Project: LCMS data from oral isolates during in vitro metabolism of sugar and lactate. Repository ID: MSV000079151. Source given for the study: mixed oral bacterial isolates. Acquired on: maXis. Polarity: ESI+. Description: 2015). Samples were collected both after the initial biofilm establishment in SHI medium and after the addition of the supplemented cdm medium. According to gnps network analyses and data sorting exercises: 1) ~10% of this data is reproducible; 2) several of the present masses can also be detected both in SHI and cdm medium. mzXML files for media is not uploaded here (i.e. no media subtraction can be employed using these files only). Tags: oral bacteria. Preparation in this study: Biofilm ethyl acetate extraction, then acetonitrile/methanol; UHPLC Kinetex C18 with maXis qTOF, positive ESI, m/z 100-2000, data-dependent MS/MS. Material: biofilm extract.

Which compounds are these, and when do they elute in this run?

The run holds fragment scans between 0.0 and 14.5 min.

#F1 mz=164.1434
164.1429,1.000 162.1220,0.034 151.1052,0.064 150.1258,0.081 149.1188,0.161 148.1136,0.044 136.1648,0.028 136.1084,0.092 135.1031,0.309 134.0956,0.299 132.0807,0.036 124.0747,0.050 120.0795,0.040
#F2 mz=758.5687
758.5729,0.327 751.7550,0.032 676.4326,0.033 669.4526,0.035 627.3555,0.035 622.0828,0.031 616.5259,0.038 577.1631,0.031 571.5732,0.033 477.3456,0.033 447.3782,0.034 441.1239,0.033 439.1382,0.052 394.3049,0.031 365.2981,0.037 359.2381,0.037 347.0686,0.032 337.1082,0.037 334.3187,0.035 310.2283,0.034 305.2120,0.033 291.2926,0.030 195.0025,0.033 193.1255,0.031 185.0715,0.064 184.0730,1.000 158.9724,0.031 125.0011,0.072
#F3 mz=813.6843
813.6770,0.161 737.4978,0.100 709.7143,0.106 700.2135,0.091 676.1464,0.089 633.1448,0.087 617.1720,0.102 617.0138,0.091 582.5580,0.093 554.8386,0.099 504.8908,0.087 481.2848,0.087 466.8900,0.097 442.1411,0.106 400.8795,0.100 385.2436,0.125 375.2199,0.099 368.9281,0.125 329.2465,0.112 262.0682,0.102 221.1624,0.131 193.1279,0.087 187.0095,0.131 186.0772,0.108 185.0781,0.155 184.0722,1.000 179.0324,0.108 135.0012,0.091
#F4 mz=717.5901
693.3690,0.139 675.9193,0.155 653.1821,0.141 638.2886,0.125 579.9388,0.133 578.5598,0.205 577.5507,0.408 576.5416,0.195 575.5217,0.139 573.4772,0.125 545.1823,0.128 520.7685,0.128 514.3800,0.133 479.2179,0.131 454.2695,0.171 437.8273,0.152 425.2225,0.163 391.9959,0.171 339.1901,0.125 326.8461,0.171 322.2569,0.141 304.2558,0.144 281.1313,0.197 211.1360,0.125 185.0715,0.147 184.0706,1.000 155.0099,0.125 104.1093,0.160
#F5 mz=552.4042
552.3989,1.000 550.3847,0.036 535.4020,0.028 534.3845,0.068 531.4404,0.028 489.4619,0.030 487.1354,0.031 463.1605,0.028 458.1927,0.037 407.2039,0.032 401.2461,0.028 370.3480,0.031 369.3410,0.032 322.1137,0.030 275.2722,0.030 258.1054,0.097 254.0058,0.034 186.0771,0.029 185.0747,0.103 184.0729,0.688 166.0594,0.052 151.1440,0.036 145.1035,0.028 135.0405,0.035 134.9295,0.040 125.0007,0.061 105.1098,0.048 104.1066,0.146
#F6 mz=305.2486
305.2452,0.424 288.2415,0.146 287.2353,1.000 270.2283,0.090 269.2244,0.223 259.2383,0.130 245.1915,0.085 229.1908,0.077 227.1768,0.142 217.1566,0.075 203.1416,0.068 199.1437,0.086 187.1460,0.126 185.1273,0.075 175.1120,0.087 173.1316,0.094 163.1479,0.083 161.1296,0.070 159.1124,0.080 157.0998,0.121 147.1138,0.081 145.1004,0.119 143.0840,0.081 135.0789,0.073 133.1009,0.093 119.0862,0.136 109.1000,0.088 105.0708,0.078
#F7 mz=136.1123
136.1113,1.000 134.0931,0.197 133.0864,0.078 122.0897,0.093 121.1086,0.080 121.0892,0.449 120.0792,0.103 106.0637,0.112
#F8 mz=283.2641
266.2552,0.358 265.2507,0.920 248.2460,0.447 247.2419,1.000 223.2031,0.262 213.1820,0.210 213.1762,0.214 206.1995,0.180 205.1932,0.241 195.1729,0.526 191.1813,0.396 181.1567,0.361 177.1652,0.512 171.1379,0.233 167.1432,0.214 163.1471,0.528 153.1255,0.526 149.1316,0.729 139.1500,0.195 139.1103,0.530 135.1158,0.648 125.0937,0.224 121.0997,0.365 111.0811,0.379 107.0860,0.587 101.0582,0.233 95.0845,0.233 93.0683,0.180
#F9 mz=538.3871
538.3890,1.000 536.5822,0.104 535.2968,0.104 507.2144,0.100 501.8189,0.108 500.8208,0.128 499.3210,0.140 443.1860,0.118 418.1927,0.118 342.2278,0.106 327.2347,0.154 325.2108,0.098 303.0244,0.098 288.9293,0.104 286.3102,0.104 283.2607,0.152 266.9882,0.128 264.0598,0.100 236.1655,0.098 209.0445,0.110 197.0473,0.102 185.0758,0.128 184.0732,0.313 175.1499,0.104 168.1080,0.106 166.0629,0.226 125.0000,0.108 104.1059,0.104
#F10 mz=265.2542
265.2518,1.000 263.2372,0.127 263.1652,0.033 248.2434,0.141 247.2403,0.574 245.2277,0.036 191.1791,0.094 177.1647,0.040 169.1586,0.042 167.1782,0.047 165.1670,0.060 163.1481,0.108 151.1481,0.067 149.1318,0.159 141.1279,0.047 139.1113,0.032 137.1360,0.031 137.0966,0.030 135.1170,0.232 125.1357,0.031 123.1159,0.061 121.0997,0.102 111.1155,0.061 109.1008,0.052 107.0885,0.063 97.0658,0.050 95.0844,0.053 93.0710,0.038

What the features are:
F1 (164.1434): Likely formula C11H17N ([M+H]+, ion C11H18N+). Estimated probability 0.97. RT 13.0 min.
F2 (758.5687): Level 3: PC 34:2 | C42H80NO8P | [M+H]+. Sum composition; the individual chains are not resolved. RT 12.3 min.
F3 (813.6843): SM 42:2;O2, C47H93N2O6P, [M+H]+; sphingomyelin by its class-specific fragments. RT 9.1 min.
F4 (717.5901): Lipid: SM 35:1;O2 (C40H81N2O6P, [M+H]+). RT 11.0 min.
F5 (552.4042): Level 3: LPC 20:0 | C28H58NO7P | [M+H]+. The spectrum gives chain length, not branching or attachment site. RT 10.4 min.
F6 (305.2486): Likely formula C20H32O2 ([M+H]+, ion C20H33O2+). RT 10.0 min.
Chance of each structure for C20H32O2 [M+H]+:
- C=C1CCCC(C)CCC2=C(C)C3C1CCC3(C)C(O)C2O, p=6%
- mestanolone, CC12CCC(=O)CC1CCC1C2CCC2(C)C1CCC2(C)O, p=6%
- cladiellin (cladiella-6Z,11(17)-dien-3-ol), C=C1CCC(C(C)C)C2C1C1CC(C)=CCCC(C)(O)C2O1, p=3%
- none of these, p=85%
F7 (136.1123): Composition C9H14N+; not identified further. Class: Pyridines and derivatives. RT 11.4 min.
F8 (283.2641): Assigned ions: 265.2507 C18H33O+, 247.2419 C18H31+, 149.1316 C11H17+, 135.1158 C10H15+. Composition C18H35O2+; not identified further. Estimated probability 1.00. RT 12.5 min.
F9 (538.3871): [M+H]+ of LPC 19:0, C27H56NO7P (rule-based lipid annotation). RT 10.7 min.
F10 (265.2542): Composition C18H33O+; not identified further. RT 11.9 min.
